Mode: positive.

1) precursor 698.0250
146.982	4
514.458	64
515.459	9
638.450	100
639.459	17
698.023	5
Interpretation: Unassigned. Elutes at 307 s.

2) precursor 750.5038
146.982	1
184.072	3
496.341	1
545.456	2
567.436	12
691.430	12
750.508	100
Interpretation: Likely formula C40H74NO8P ([M+Na]+, ion C40H74NNaO8P+). (p = 0.98). Elutes at 317 s.

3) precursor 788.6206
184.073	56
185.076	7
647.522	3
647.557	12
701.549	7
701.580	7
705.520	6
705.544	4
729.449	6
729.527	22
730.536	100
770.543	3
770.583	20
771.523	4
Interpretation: Level 3: PC 36:1 | C44H86NO8P | [M+H]+. Elutes at 318 s.

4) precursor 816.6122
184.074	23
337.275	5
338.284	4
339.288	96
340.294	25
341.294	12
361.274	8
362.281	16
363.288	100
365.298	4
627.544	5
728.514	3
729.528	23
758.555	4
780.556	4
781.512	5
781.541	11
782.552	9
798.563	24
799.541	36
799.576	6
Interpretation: No confident match or formula. Elutes at 318 s.

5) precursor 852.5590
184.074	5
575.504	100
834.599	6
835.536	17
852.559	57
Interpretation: Level 3: PI 34:2 | C43H79O13P | [M+NH4]+. Elutes at 319 s.

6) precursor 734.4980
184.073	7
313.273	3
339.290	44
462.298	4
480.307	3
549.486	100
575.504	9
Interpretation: Lipid: PS 32:1 (C38H72NO10P, [M+H]+). Elutes at 320 s.

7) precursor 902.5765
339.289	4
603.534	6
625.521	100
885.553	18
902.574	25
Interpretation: Likely formula C47H81O13P ([M+NH4]+, ion C47H85NO13P+). (p = 1.00). Elutes at 329 s.

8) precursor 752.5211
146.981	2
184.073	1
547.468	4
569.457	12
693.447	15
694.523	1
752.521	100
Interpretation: Likely formula C40H76NO8P ([M+Na]+, ion C40H76NNaO8P+). (p = 0.98). Elutes at 333 s.

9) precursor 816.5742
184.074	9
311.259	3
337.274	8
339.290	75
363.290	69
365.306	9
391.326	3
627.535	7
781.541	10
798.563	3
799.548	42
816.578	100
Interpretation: Likely formula C44H79O10P ([M+NH4]+, ion C44H83NO10P+). (p = 0.98). Elutes at 333 s.

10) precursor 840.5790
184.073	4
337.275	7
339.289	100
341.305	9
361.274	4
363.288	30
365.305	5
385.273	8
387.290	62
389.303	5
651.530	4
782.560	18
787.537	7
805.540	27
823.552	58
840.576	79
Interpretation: Likely formula C46H79O10P ([M+NH4]+, ion C46H83NO10P+). (p = 0.99). Elutes at 336 s.

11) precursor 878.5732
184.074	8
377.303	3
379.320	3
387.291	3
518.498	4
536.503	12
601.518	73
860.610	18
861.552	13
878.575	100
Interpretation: [M+NH4]+ of PI 36:3, C45H81O13P (rule-based lipid annotation). Elutes at 336 s.

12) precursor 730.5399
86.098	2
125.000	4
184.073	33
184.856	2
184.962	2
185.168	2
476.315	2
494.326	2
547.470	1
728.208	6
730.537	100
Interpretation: Lipid: PC 32:2 (C40H76NO8P, [M+H]+). Elutes at 340 s.

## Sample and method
Source: Homo sapiens
Sample: genotype: TM6SF2 wild type overexpression; strain: HuH-7_Lok; treatment: BSA-oleic acid; dose: 200 uM; medium: delipidated serum DMEM; material: cells; time: 24 hours; method: positive mode QTOF
Project: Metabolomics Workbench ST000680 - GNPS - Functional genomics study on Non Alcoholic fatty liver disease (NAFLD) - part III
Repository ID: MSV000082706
